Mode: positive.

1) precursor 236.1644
83.0857/0.21 [C6H11+] 105.0335/0.11 [C7H5O+] 109.0648/0.05 [C7H9O+] 114.0914/0.05 [C6H12NO+] 126.0914/0.04 [C7H12NO+] 154.0863/1.00 [C8H12NO2+ (loss of C6H10)] 163.0754/0.10 [C10H11O2+ (loss of C4H11N)] 236.1646/0.35 [C14H22NO2+ precursor]
-> The ion is C14H22NO2+. Confidence 0.99. RT = 580 s

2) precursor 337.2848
83.0857/0.08 [C6H11+] 128.1070/0.04 156.1021/0.37 [C8H14NO2+] 238.1804/1.00 [C14H24NO2+ (loss of C6H13N)]
-> Likely formula C20H36N2O2 ([M+H]+, ion C20H37N2O2+). Confidence 0.85. RT = 581 s

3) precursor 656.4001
87.0442/0.15 [C4H7O2+] 89.0598/1.00 [C4H9O2+] 91.0544/0.04 93.0699/0.05 [C7H9+] 103.0544/0.04 [C8H7+] 105.0699/0.97 [C8H9+] 119.0492/0.06 [C8H7O+] 119.0860/0.05 [C9H11+] 121.0648/0.93 [C8H9O+] 129.0701/0.04 [C10H9+] 131.0706/0.08 [C6H11O3+] 131.0857/0.13 [C10H11+] 133.0860/0.64 [C6H13O3+] 145.0648/0.03 147.0804/0.20 [C10H11O+] 149.0961/0.08 [C10H13O+] 165.0911/0.12 [C10H13O2+] 175.0972/0.04 177.1122/0.18 [C8H17O4+] 193.1232/0.04 209.1170/0.05 [C12H17O3+] 223.1128/0.05 [C16H15O+] 225.1272/0.07 [C16H17O+] 251.1436/0.03 269.1536/0.22 [C18H21O2+] 313.1789/0.04 639.3751/0.05 [C34H55O11+ (loss of NH3)]
-> Likely formula C34H54O11 ([M+NH4]+, ion C34H58NO11+). Confidence 0.97. RT = 582 s.
Possible structures for C34H54O11 [M+NH4]+ (probability): CC(c1ccccc1)c1ccc(OCCOCCOCCOCCOCCOCCOCCOCCOCCOCCO)cc1 (in silico) 8% | CC(c1ccccc1)c1ccccc1OCCOCCOCCOCCOCCOCCOCCOCCOCCOCCO (in silico) 3% | something else 89%

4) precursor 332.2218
121.0283/0.04 [C7H5O2+] 135.1168/0.06 [C10H15+] 149.0598/0.39 [C9H9O2+] 199.0965/0.04 205.1224/0.48 [C13H17O2+] 233.1174/1.00 [C14H17O3+ (loss of C6H13N)] 332.2209/0.26 [C20H30NO3+ precursor]
-> The ion is C20H30NO3+. Likely class: Organooxygen compounds. Confidence 0.99. RT = 585 s

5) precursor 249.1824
85.0648/1.00 [C5H9O+] 107.0491/0.07 135.0804/0.21 149.0597/0.21 175.1117/0.16 249.1830/0.05 [C14H26NaO2+ precursor]
-> Likely formula C14H26O2 ([M+Na]+, ion C14H26NaO2+). Another ion of the same compound would help confirm this. Confidence 0.91. RT = 586 s

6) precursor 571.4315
76.0395/0.35 [C2H6NO2+] 81.0701/0.17 [C6H9+] 83.0858/0.06 [C6H11+] 93.0698/0.06 [C7H9+] 95.0856/0.27 [C7H11+] 97.1013/0.05 [C7H13+] 107.0855/0.07 [C8H11+] 109.1012/0.24 [C8H13+] 111.0804/0.04 119.0858/0.04 [C9H11+] 121.1012/0.09 [C9H13+] 123.1167/0.09 [C9H15+] 125.0965/0.03 131.0857/0.04 [C10H11+] 133.1012/0.07 [C10H13+] 135.1171/0.09 [C10H15+] 145.1012/0.06 [C11H13+] 147.1171/0.04 149.1325/0.06 [C11H17+] 159.1171/0.05 [C12H15+] 175.1478/0.09 [C13H19+] 193.1594/0.04 214.1446/0.04 215.1795/0.16 [C16H23+] 228.1960/0.15 [C13H26NO2+] 233.1902/0.23 [C16H25O+] 251.2008/0.49 [C16H27O2+] 269.2114/0.10 [C16H29O3+] 280.2270/0.19 [C17H30NO2+] 306.2795/0.06 [C20H36NO+] 308.2226/0.34 [C18H30NO3+] 324.2901/0.07 [C20H38NO2+] 326.2328/1.00 [C18H32NO4+] 339.3088/0.06 340.3115/0.16 344.2440/0.05 [C18H34NO5+]
-> Likely formula C31H55NO7 ([M+NH4]+, ion C31H59N2O7+). Likely class: Carboxylic acids and derivatives. Confidence 0.98. RT = 587 s

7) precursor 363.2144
79.0544/0.01 [C6H7+] 81.0699/0.02 [C6H9+] 83.0856/0.02 [C6H11+] 89.0598/0.01 91.0543/0.01 [C7H7+] 93.0697/0.02 [C7H9+] 95.0854/0.03 [C7H11+] 97.0648/0.01 [C6H9O+] 105.0336/0.01 [C7H5O+] 105.0698/0.01 [C8H9+] 107.0855/0.02 [C8H11+] 109.0648/0.01 [C7H9O+] 109.1012/0.02 [C8H13+] 119.0854/0.02 [C9H11+] 121.1011/0.02 [C9H13+] 123.1165/0.01 [C9H15+] 133.1013/0.02 [C10H13+] 135.1167/0.01 [C10H15+] 139.1121/0.01 [C9H15O+] 145.1009/0.02 [C11H13+] 147.1170/0.01 [C11H15+] 149.0234/0.13 [C8H5O3+] 157.1016/0.01 [C12H13+] 159.1172/0.01 [C12H15+] 161.1322/0.01 [C12H17+] 163.1117/0.01 [C11H15O+] 173.1317/0.01 [C13H17+] 187.1478/0.01 [C14H19+] 197.1331/0.01 [C15H17+] 299.2006/0.01 305.2086/0.01 [C17H30NaO3+ (loss of C2H2O2)] 327.1946/0.01 327.2315/0.03 345.2065/0.02 345.2430/0.02 363.2137/1.00 [C19H32NaO5+ precursor]
-> The ion is C19H32NaO5+. Another ion of the same compound would help confirm this. Confidence 0.96. RT = 590 s

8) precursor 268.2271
81.0700/0.10 [C6H9+] 83.0857/0.10 [C6H11+] 91.0544/0.07 [C7H7+] 93.0699/0.05 [C7H9+] 95.0856/0.03 100.1121/1.00 [C6H14N+] 105.0697/0.08 [C8H9+] 107.0856/0.14 [C8H11+] 109.1013/0.48 [C8H13+] 123.1167/0.08 [C9H15+] 127.1119/0.03 133.1013/0.56 [C10H13+] 144.1385/0.09 [C8H18NO+] 145.1418/0.07 151.1118/0.20 [C10H15O+] 169.1224/0.68 [C10H17O2+ (loss of C6H13N)] 226.2168/0.05 [C14H28NO+ (loss of C2H2O)] 227.2201/0.35 268.2274/0.43 [C16H30NO2+ precursor]
-> The ion is C16H30NO2+. Confidence 0.99. RT = 595 s

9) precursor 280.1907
79.0543/0.07 [C6H7+] 81.0700/0.45 [C6H9+] 83.0856/0.30 [C6H11+] 91.0541/0.08 [C7H7+] 93.0699/0.12 [C7H9+] 95.0855/0.48 [C7H11+] 97.0647/0.07 [C6H9O+] 97.1012/0.19 [C7H13+] 100.0756/0.08 [C5H10NO+] 100.1120/0.25 [C6H14N+] 105.0699/0.08 [C8H9+] 107.0855/0.12 [C8H11+] 109.1012/0.35 [C8H13+] 114.0913/0.07 [C6H12NO+] 119.0855/0.13 [C9H11+] 121.1011/0.16 [C9H13+] 123.1168/0.19 [C9H15+] 125.0233/0.15 [C6H5O3+] 133.1012/0.16 [C10H13+] 135.1168/0.11 [C10H15+] 137.0961/0.08 [C9H13O+] 137.1324/0.08 [C10H17+] 147.1168/0.14 [C11H15+] 149.1325/0.09 [C11H17+] 153.0911/0.06 [C9H13O2+] 161.1324/0.13 [C12H17+] 163.1480/0.08 [C12H19+] 175.1481/0.08 [C13H19+] 179.1795/0.07 [C13H23+] 180.1018/0.25 [C10H14NO2+] 181.0858/0.44 [C10H13O3+ (loss of C6H13N)] 198.1124/0.14 [C10H16NO3+ (loss of C6H10)] 224.1281/0.07 [C12H18NO3+ (loss of C4H8)] 245.2264/0.32 263.2370/0.29 280.1908/1.00 [C16H26NO3+ precursor]
-> The ion is C16H26NO3+. Confidence 0.99. RT = 613 s

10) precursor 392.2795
83.0856/0.04 [C6H11+] 100.0392/0.06 [C4H6NO2+] 100.1120/0.24 [C6H14N+] 153.0546/0.07 [C8H9O3+] 177.0910/0.03 181.0494/0.17 [C9H9O4+] 182.1175/0.19 [C10H16NO2+] 191.1065/0.10 [C12H15O2+] 193.1222/0.11 [C12H17O2+] 209.1171/0.35 [C12H17O3+] 219.1015/0.06 [C13H15O3+] 237.1121/1.00 [C13H17O4+] 265.1797/0.04 [C16H25O3+] 290.2114/0.04 292.1906/0.05 [C17H26NO3+] 293.1746/0.15 [C17H25O4+ (loss of C6H13N)] 318.2063/0.21 [C19H28NO3+ (loss of C4H10O)] 336.2169/0.37 [C19H30NO4+ (loss of C4H8)] 392.2795/0.38 [C23H38NO4+ precursor]
-> Likely formula C23H37NO4 ([M+H]+, ion C23H38NO4+). Confidence 0.87. RT = 615 s

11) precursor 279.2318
79.0544/0.25 [C6H7+] 81.0700/1.00 [C6H9+] 82.0733/0.28 83.0856/0.27 [C6H11+] 93.0699/0.46 [C7H9+] 95.0855/0.96 [C7H11+] 96.0888/0.35 107.0856/0.40 [C8H11+] 108.0888/0.13 109.1012/0.52 [C8H13+] 110.1044/0.21 119.0856/0.15 [C9H11+] 121.1012/0.42 [C9H13+] 122.1045/0.16 123.1168/0.27 [C9H15+] 131.0856/0.15 [C10H11+] 133.1012/0.18 [C10H13+] 135.1168/0.40 [C10H15+] 136.1203/0.17 137.1325/0.15 [C10H17+] 145.1012/0.14 [C11H13+] 147.1169/0.20 [C11H15+] 149.1326/0.22 [C11H17+] 150.1359/0.16 153.1273/0.30 [C10H17O+] 161.1325/0.13 [C12H17+] 163.1481/0.15 [C12H19+] 164.1516/0.18 173.1323/0.13 174.1358/0.15 219.0568/0.15 243.2108/0.18 [C18H27+ (loss of 2 H2O)] 244.2143/0.45 261.2210/0.28 [C18H29O+ (loss of H2O)] 262.2248/0.64 279.2317/0.37 [C18H31O2+ precursor]
-> The ion is C18H31O2+. Confidence 1.00. RT = 620 s

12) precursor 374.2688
83.0866/0.12 100.1121/0.13 [C6H14N+] 149.0963/0.04 193.1225/0.04 219.1746/0.10 [C15H23O+] 233.1538/0.51 [C15H21O2+] 249.1852/0.07 [C16H25O2+] 274.1802/0.04 275.1635/0.03 290.2118/0.07 [C18H28NO2+ (loss of C5H8O)] 292.1908/0.03 346.2743/1.00 [C22H36NO2+ (loss of CO)] 374.2676/0.47 [C23H36NO3+ precursor]
-> The ion is C23H36NO3+. Confidence 0.99. RT = 620 s

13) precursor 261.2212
79.0544/0.23 [C6H7+] 81.0700/0.28 [C6H9+] 83.0857/0.06 [C6H11+] 85.0649/0.05 [C5H9O+] 85.1014/0.04 [C6H13+] 91.0542/0.12 [C7H7+] 93.0699/0.38 [C7H9+] 95.0855/0.24 [C7H11+] 97.0648/0.03 [C6H9O+] 99.0804/0.05 [C6H11O+] 105.0699/0.13 [C8H9+] 107.0855/0.34 [C8H11+] 109.1012/0.12 [C8H13+] 113.0960/0.04 [C7H13O+] 117.0699/0.05 [C9H9+] 119.0855/0.13 [C9H11+] 121.1012/0.31 [C9H13+] 123.1169/0.05 [C9H15+] 131.0855/0.16 [C10H11+] 133.1012/0.12 [C10H13+] 135.1167/0.25 [C10H15+] 145.1012/0.18 [C11H13+] 147.1169/0.15 [C11H15+] 149.0965/0.04 [C10H13O+] 149.1325/0.21 [C11H17+] 159.1169/0.13 [C12H15+] 161.1324/0.15 [C12H17+] 163.1480/0.24 [C12H19+ (loss of C6H10O)] 173.1326/0.18 [C13H17+ (loss of C5H12O)] 175.1483/0.06 [C13H19+ (loss of C5H10O)] 177.1637/0.12 [C13H21+ (loss of C5H8O)] 187.1481/0.13 [C14H19+ (loss of C4H10O)] 201.1638/0.06 [C15H21+ (loss of C3H8O)] 215.1795/0.05 [C16H23+ (loss of C2H6O)] 243.2108/0.57 [C18H27+ (loss of H2O)] 261.2213/1.00 [C18H29O+ precursor]
-> The ion is C18H29O+. Likely class: Fatty Acyls. Confidence 1.00. RT = 621 s

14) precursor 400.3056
89.0597/0.41 93.0699/0.06 [C7H9+] 121.0648/0.58 [C8H9O+] 133.0859/0.22 147.0804/0.05 [C10H11O+] 165.0910/0.40 [C10H13O2+] 177.1122/0.06 183.1017/0.04 199.0730/0.06 200.0763/0.03 209.1172/0.11 [C12H17O3+] 233.1900/0.05 271.1540/1.00 [C14H23O5+] 277.2162/0.05 372.2533/0.05 383.2794/0.09 [C22H39O5+ (loss of NH3)]
-> The ion is C22H42NO5+. Confidence 1.00. RT = 627 s

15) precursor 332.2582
79.0543/0.08 [C6H7+] 81.0700/0.30 [C6H9+] 83.0856/0.11 [C6H11+] 91.0542/1.00 [C7H7+] 93.0698/0.14 [C7H9+] 95.0854/0.16 [C7H11+] 97.1011/0.08 [C7H13+] 107.0854/0.11 [C8H11+] 109.1011/0.17 [C8H13+] 119.0854/0.22 [C9H11+] 121.1011/0.21 [C9H13+] 123.0803/0.04 123.1167/0.14 [C9H15+] 125.0960/0.05 [C8H13O+] 135.0803/0.05 [C9H11O+] 135.1167/0.12 [C10H15+] 139.1116/0.09 [C9H15O+] 141.1272/0.48 [C9H17O+] 153.1273/0.11 [C10H17O+] 156.1382/0.05 [C9H18NO+] 170.1174/0.04 [C9H16NO2+] 171.1014/0.11 183.1378/0.13 [C11H19O2+] 189.1121/0.07 194.1175/0.11 [C11H16NO2+] 233.1536/0.10 [C15H21O2+ (loss of C6H13N)] 233.2263/0.06 [C17H29+ (loss of C4H5NO2)] 240.2685/0.57 243.2105/0.07 [C18H27+ (loss of C3H7NO2)] 250.1799/0.07 [C15H24NO2+ (loss of C6H10)] 251.2368/0.05 [C17H31O+ (loss of C4H3NO)] 261.2212/0.15 [C18H29O+ (loss of C3H5NO)] 276.1957/0.11 [C17H26NO2+ (loss of C4H8)] 279.2318/0.59 [C18H31O2+ (loss of C3H3N)] 296.2583/0.30 332.2597/0.92 [C21H34NO2+ precursor]
-> Best ion formula, uncertain: C21H34NO2+. Confidence 0.65. RT = 630 s

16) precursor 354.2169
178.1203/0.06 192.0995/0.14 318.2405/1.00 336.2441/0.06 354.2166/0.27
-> Not annotated. RT = 631 s

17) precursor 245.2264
79.0543/0.08 [C6H7+] 81.0700/0.16 [C6H9+] 83.0857/0.03 [C6H11+] 91.0542/0.13 [C7H7+] 93.0700/0.11 [C7H9+] 95.0855/0.17 [C7H11+] 105.0699/0.14 [C8H9+] 107.0856/0.13 [C8H11+] 109.1012/0.09 [C8H13+] 119.0856/0.21 [C9H11+] 121.1012/0.18 [C9H13+] 123.1170/0.05 [C9H15+] 133.1012/0.30 [C10H13+] 135.1168/0.12 [C10H15+] 137.1323/0.03 [C10H17+] 145.1012/0.03 [C11H13+] 147.1168/0.26 [C11H15+ (loss of C7H14)] 149.1326/0.11 [C11H17+ (loss of C7H12)] 151.1483/0.03 [C11H19+ (loss of C7H10)] 161.0961/0.04 161.1325/0.26 [C12H17+ (loss of C6H12)] 163.1482/0.17 [C12H19+ (loss of C6H10)] 171.1171/0.03 175.1121/0.03 175.1482/0.20 [C13H19+ (loss of C5H10)] 177.1637/0.03 [C13H21+ (loss of C5H8)] 185.1325/0.02 189.1276/0.03 189.1638/0.11 [C14H21+ (loss of C4H8)] 199.1484/0.03 202.1355/0.03 203.1797/0.04 [C15H23+ (loss of C3H6)] 217.1597/0.06 227.1435/0.03 227.1800/0.04 245.2266/1.00 [C18H29+ precursor]
-> The ion is C18H29+. Confidence 1.00. RT = 638 s

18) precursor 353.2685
81.0700/0.14 [C6H9+] 83.0858/0.09 [C6H11+] 85.0649/0.04 [C5H9O+] 85.1013/0.22 [C6H13+] 89.0598/0.40 91.0540/0.07 [C7H7+] 93.0699/0.23 [C7H9+] 95.0493/0.08 [C6H7O+] 95.0855/0.21 [C7H11+] 97.1014/0.06 [C7H13+] 100.1121/0.07 101.1157/0.04 105.0700/0.05 [C8H9+] 107.0855/0.10 [C8H11+] 109.1012/0.20 [C8H13+] 119.0860/0.06 [C9H11+] 121.0649/1.00 [C8H9O+] 121.1011/0.11 [C9H13+] 123.1169/0.09 [C9H15+] 133.0862/0.19 133.1018/0.06 [C10H13+] 135.1170/0.08 [C10H15+] 137.1332/0.04 [C10H17+] 139.0753/0.10 [C8H11O2+] 147.0808/0.06 [C10H11O+] 147.1172/0.06 [C11H15+] 149.1331/0.05 [C11H17+] 154.0865/0.09 161.1333/0.05 [C12H17+] 163.1487/0.04 [C12H19+] 165.0912/0.50 [C10H13O2+] 175.1485/0.04 [C13H19+] 197.0811/0.05 [C10H13O4+] 227.1280/0.30 [C12H19O4+] 317.2849/0.05 335.2359/0.13
-> Likely formula C21H36O4 ([M+H]+, ion C21H37O4+). Confidence 0.98. RT = 646 s.
Possible structures for C21H36O4 [M+H]+ (probability): 2-[2-[2-(4-nonylphenoxy)ethoxy]ethoxy]ethanol, CCCCCCCCCc1ccc(OCCOCCOCCO)cc1 20% | something else 80%

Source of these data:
Source given for the study: environmental samples
Acquired on: Q Exactive
This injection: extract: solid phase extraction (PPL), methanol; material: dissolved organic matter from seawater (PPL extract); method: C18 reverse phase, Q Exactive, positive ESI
Title: Lab ETNP 2017 and 2018
Keywords: DOM, marine metabolomes
